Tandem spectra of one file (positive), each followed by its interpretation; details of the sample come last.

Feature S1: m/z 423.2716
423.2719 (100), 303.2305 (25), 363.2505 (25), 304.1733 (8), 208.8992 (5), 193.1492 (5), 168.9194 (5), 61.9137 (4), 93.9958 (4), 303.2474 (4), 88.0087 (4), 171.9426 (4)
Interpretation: Likely formula C22H40O6 ([M+Na]+, ion C22H40NaO6+). Retention 23.5 min.
Ranked candidates for C22H40O6 [M+Na]+: 9,10-diacetyloxyoctadecanoic acid, CCCCCCCCC(OC(C)=O)C(CCCCCCCC(=O)O)OC(C)=O (0.06) | 9,12-diacetyloxyoctadecanoic acid, CCCCCCC(CCC(CCCCCCCC(=O)O)OC(C)=O)OC(C)=O (0.05) | none of these (0.89)
Peaks: 423.2719 C22H40NaO6+ (precursor) | 363.2505 C20H36NaO4+ | 303.2305 C18H32NaO2+

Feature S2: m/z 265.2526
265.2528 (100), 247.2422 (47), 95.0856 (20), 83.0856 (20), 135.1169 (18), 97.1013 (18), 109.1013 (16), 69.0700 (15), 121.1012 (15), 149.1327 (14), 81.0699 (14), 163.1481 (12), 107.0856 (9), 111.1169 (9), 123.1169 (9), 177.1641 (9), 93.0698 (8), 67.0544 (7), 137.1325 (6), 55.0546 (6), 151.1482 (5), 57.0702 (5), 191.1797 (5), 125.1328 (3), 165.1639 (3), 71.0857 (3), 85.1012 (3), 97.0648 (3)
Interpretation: The ion is C18H33O+. Likely class: Fatty Acyls. Retention 22.5 min.
Peaks: 265.2528 C18H33O+ (precursor) | 247.2422 C18H31+ | 191.1797 C14H23+ | 177.1641 C13H21+ | 165.1639 C12H21+ | 163.1481 C12H19+ | 151.1482 C11H19+ | 149.1327 C11H17+ | 137.1325 C10H17+ | 135.1169 C10H15+ | 125.1328 C9H17+ | 123.1169 C9H15+ | 121.1012 C9H13+ | 111.1169 C8H15+ | 109.1013 C8H13+ | 107.0856 C8H11+ | 97.1013 C7H13+ | 97.0648 C6H9O+ | 95.0856 C7H11+ | 93.0698 C7H9+ | 85.1012 C6H13+ | 83.0856 C6H11+ | 81.0699 C6H9+ | 71.0857 C5H11+ | 69.0700 C5H9+ | 67.0544 C5H7+ | 57.0702 C4H9+ | 55.0546 C4H7+

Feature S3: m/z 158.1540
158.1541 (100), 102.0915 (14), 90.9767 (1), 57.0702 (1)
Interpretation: Likely formula C9H19NO ([M+H]+, ion C9H20NO+). Retention 23.2 min.
Peaks: 158.1541 C9H20NO+ (precursor) | 102.0915 C5H12NO+ | 57.0702 C4H9+

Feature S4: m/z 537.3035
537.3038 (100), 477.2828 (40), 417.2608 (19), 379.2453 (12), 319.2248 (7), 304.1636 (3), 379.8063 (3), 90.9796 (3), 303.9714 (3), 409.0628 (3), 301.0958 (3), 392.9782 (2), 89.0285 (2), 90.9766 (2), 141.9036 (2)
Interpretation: Likely formula C27H46O9 ([M+Na]+, ion C27H46NaO9+). Retention 22.7 min.
Peaks: 537.3038 C27H46NaO9+ (precursor) | 477.2828 C25H42NaO7+ | 417.2608 C23H38NaO5+ | 379.2453 C20H36NaO5+ | 319.2248 C18H32NaO3+ | 90.9796 C3NaO2+

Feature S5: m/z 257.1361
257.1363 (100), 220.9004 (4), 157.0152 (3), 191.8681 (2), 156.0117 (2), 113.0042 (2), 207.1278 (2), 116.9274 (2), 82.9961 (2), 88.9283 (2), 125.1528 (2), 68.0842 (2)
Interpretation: No annotation. Retention 22.8 min.

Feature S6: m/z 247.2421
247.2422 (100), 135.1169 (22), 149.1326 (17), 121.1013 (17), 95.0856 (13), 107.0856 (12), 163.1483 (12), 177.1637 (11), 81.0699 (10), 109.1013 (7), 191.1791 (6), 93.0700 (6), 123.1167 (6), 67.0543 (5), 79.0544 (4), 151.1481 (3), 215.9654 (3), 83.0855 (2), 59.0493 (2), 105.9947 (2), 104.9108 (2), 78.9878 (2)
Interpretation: The ion is C18H31+. Possibly an in-source product of S2. Retention 22.5 min.
Peaks: 247.2422 C18H31+ (precursor) | 191.1791 C14H23+ | 177.1637 C13H21+ | 163.1483 C12H19+ | 151.1481 C11H19+ | 149.1326 C11H17+ | 135.1169 C10H15+ | 123.1167 C9H15+ | 121.1013 C9H13+ | 109.1013 C8H13+ | 107.0856 C8H11+ | 95.0856 C7H11+ | 93.0700 C7H9+ | 83.0855 C6H11+ | 81.0699 C6H9+ | 79.0544 C6H7+ | 67.0543 C5H7+

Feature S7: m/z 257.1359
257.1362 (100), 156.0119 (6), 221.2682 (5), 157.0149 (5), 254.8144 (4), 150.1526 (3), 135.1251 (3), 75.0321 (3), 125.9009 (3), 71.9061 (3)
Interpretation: No confident match or formula. Retention 22.4 min.

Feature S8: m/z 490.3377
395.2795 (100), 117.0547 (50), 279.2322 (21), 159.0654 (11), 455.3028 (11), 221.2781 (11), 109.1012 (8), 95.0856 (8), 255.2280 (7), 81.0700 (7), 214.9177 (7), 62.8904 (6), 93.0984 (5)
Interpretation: Likely formula C25H44O8 ([M+NH4]+, ion C25H48NO8+). Retention 22.8 min.
Peaks: 395.2795 C23H39O5+ | 279.2322 C18H31O2+ | 159.0654 C7H11O4+ | 117.0547 C5H9O3+ | 109.1012 C8H13+ | 95.0856 C7H11+ | 81.0700 C6H9+

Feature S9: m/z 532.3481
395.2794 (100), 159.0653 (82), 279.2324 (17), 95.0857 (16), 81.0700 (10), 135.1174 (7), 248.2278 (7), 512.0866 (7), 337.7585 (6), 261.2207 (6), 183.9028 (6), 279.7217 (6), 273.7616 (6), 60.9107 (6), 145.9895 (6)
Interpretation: Likely formula C27H46O9 ([M+NH4]+, ion C27H50NO9+). Retention 22.7 min.
Peaks: 395.2794 C23H39O5+ | 279.2324 C18H31O2+ | 261.2207 C18H29O+ | 159.0653 C7H11O4+ | 135.1174 C10H15+ | 95.0857 C7H11+ | 81.0700 C6H9+

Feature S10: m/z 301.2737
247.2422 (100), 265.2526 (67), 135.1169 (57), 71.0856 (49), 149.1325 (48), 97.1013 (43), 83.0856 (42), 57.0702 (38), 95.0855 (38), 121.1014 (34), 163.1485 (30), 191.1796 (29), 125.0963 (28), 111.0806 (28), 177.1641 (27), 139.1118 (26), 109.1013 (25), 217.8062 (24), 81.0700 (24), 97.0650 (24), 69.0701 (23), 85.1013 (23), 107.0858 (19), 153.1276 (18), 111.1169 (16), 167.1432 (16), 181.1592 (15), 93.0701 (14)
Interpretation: Level 3: related to the [M+H]+ ion of 16-hydroxypalmitic acid, O=C(O)CCCCCCCCCCCCCCCO, with +C2H4 (+28.0313 Da). That gives C18H36O3 ([M+H]+). Most simply C2H4 more (chain two carbons longer, or two methyls), position undetermined. The scaffold is a hypothesis. Retention 22.5 min.
Peaks: 265.2526 C18H33O+ | 247.2422 C18H31+ | 163.1485 C12H19+ | 153.1276 C10H17O+ | 149.1325 C11H17+ | 139.1118 C9H15O+ | 135.1169 C10H15+ | 125.0963 C8H13O+ | 121.1014 C9H13+ | 111.1169 C8H15+ | 111.0806 C7H11O+ | 109.1013 C8H13+ | 107.0858 C8H11+ | 97.1013 C7H13+ | 97.0650 C6H9O+ | 95.0855 C7H11+ | 93.0701 C7H9+ | 85.1013 C6H13+ | 83.0856 C6H11+ | 81.0700 C6H9+ | 71.0856 C5H11+ | 69.0701 C5H9+ | 57.0702 C4H9+

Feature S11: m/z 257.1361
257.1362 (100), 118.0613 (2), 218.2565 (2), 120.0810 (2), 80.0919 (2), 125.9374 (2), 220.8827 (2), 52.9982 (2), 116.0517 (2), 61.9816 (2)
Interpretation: Unassigned. Retention 23.2 min.

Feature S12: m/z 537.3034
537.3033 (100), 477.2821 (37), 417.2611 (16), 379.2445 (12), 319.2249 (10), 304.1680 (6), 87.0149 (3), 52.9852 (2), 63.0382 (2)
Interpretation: Likely formula C27H46O9 ([M+Na]+, ion C27H46NaO9+). Retention 23.4 min.
Peaks: 537.3033 C27H46NaO9+ (precursor) | 477.2821 C25H42NaO7+ | 417.2611 C23H38NaO5+ | 319.2249 C18H32NaO3+

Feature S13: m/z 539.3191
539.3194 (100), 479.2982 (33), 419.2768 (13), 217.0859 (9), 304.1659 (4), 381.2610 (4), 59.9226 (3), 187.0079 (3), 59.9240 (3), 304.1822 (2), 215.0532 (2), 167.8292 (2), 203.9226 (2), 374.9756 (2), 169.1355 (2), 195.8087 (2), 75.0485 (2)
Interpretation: Likely formula C27H48O9 ([M+Na]+, ion C27H48NaO9+). Retention 22.9 min.
Peaks: 539.3194 C27H48NaO9+ (precursor) | 479.2982 C25H44NaO7+ | 419.2768 C23H40NaO5+ | 381.2610 C20H38NaO5+ | 217.0859 C13H13O3+ | 215.0532 C7H12NaO6+ | 187.0079 C3H7O9+

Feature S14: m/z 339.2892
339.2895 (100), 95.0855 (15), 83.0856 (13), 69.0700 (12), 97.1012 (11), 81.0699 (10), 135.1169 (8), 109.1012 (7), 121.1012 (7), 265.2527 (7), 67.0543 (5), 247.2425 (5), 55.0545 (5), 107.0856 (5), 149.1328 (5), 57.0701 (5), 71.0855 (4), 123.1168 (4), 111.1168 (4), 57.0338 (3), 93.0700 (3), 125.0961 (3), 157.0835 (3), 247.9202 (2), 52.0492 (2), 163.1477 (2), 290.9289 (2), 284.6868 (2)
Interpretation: The ion is C21H39O3+. Likely class: Glycerolipids. Retention 23.4 min.
Peaks: 339.2895 C21H39O3+ (precursor) | 265.2527 C18H33O+ | 247.2425 C18H31+ | 163.1477 C12H19+ | 149.1328 C11H17+ | 135.1169 C10H15+ | 125.0961 C8H13O+ | 123.1168 C9H15+ | 121.1012 C9H13+ | 111.1168 C8H15+ | 109.1012 C8H13+ | 107.0856 C8H11+ | 97.1012 C7H13+ | 95.0855 C7H11+ | 93.0700 C7H9+ | 83.0856 C6H11+ | 81.0699 C6H9+ | 71.0855 C5H11+ | 69.0700 C5H9+ | 67.0543 C5H7+ | 57.0701 C4H9+ | 57.0338 C3H5O+ | 55.0545 C4H7+

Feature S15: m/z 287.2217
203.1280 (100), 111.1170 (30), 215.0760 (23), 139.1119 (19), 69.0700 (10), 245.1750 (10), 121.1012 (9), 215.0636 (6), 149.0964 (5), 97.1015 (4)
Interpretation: Likely formula C16H30O4 ([M+H]+, ion C16H31O4+). Likely class: Fatty Acyls. Retention 23.2 min.
Ranked candidates for C16H30O4 [M+H]+: Diisopropyl sebacate, CC(C)OC(=O)CCCCCCCCC(=O)OC(C)C (0.30) | none of these (0.70)
Peaks: 245.1750 C13H25O4+ | 203.1280 C10H19O4+ | 149.0964 C10H13O+ | 139.1119 C9H15O+ | 121.1012 C9H13+ | 111.1170 C8H15+ | 97.1015 C7H13+ | 69.0700 C5H9+

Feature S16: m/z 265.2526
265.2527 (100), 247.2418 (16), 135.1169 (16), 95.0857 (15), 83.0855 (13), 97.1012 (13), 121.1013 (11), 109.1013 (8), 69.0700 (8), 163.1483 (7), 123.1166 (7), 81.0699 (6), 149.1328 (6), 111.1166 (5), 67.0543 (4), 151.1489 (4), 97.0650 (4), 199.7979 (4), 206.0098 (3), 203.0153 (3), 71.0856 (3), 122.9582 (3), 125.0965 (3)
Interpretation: The ion is C18H33O+. Retention 23.4 min.
Peaks: 265.2527 C18H33O+ (precursor) | 247.2418 C18H31+ | 163.1483 C12H19+ | 151.1489 C11H19+ | 149.1328 C11H17+ | 135.1169 C10H15+ | 125.0965 C8H13O+ | 123.1166 C9H15+ | 121.1013 C9H13+ | 111.1166 C8H15+ | 109.1013 C8H13+ | 97.1012 C7H13+ | 97.0650 C6H9O+ | 95.0857 C7H11+ | 83.0855 C6H11+ | 81.0699 C6H9+ | 71.0856 C5H11+ | 69.0700 C5H9+ | 67.0543 C5H7+

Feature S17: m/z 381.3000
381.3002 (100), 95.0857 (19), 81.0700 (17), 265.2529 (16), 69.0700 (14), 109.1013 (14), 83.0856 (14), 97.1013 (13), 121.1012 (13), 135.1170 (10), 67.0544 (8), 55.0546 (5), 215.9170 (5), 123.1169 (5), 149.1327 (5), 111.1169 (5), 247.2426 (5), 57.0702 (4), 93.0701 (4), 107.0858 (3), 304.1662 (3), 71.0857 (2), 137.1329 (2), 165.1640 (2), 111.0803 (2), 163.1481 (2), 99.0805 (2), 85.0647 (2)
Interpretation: The ion is C23H41O4+. Possibly formed in the source. Retention 22.9 min.
Peaks: 381.3002 C23H41O4+ (precursor) | 265.2529 C18H33O+ | 247.2426 C18H31+ | 165.1640 C12H21+ | 163.1481 C12H19+ | 149.1327 C11H17+ | 137.1329 C10H17+ | 135.1170 C10H15+ | 123.1169 C9H15+ | 121.1012 C9H13+ | 111.1169 C8H15+ | 111.0803 C7H11O+ | 109.1013 C8H13+ | 107.0858 C8H11+ | 99.0805 C6H11O+ | 97.1013 C7H13+ | 95.0857 C7H11+ | 93.0701 C7H9+ | 85.0647 C5H9O+ | 83.0856 C6H11+ | 81.0700 C6H9+ | 71.0857 C5H11+ | 69.0700 C5H9+ | 67.0544 C5H7+ | 57.0702 C4H9+ | 55.0546 C4H7+

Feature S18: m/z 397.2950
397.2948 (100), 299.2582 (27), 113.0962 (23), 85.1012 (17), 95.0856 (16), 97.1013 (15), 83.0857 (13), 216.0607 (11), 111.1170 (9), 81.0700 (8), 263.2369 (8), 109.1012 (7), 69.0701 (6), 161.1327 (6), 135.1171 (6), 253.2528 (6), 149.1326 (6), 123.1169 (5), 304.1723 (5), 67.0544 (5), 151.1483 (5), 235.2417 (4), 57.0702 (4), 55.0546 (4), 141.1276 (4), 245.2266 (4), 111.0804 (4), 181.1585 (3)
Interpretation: The ion is C23H41O5+. Retention 23.4 min.
Peaks: 397.2948 C23H41O5+ (precursor) | 299.2582 C18H35O3+ | 263.2369 C18H31O+ | 253.2528 C17H33O+ | 245.2266 C18H29+ | 235.2417 C17H31+ | 181.1585 C12H21O+ | 161.1327 C12H17+ | 151.1483 C11H19+ | 149.1326 C11H17+ | 141.1276 C9H17O+ | 135.1171 C10H15+ | 123.1169 C9H15+ | 113.0962 C7H13O+ | 111.1170 C8H15+ | 111.0804 C7H11O+ | 109.1012 C8H13+ | 97.1013 C7H13+ | 95.0856 C7H11+ | 85.1012 C6H13+ | 83.0857 C6H11+ | 81.0700 C6H9+ | 69.0701 C5H9+ | 67.0544 C5H7+ | 57.0702 C4H9+ | 55.0546 C4H7+

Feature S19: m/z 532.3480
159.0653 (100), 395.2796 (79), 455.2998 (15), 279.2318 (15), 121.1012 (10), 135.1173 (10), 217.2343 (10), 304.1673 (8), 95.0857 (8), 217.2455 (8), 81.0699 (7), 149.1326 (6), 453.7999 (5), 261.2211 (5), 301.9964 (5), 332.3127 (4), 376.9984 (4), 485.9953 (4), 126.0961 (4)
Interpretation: Likely formula C27H46O9 ([M+NH4]+, ion C27H50NO9+). Retention 23.4 min.
Peaks: 455.2998 C25H43O7+ | 395.2796 C23H39O5+ | 279.2318 C18H31O2+ | 261.2211 C18H29O+ | 159.0653 C7H11O4+ | 149.1326 C11H17+ | 135.1173 C10H15+ | 121.1012 C9H13+ | 95.0857 C7H11+ | 81.0699 C6H9+

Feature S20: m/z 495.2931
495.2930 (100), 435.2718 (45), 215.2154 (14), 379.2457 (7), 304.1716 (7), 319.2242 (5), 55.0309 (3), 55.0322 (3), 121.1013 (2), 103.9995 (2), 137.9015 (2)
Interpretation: Likely formula C25H44O8 ([M+Na]+, ion C25H44NaO8+). Likely class: Fatty Acyls. Retention 22.8 min.
Peaks: 495.2930 C25H44NaO8+ (precursor) | 435.2718 C23H40NaO6+ | 379.2457 C20H36NaO5+ | 319.2242 C18H32NaO3+ | 121.1013 C9H13+

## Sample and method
MS platform: Q Exactive HF
Preparation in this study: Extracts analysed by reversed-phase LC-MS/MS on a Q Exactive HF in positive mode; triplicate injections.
Method: positive mode LC-MS/MS, Q Exactive HF
Run type: pooled QC
Dataset: DOM Interlab-LCMS 2021 - Lab24
Keywords: InterLab Study, DOM
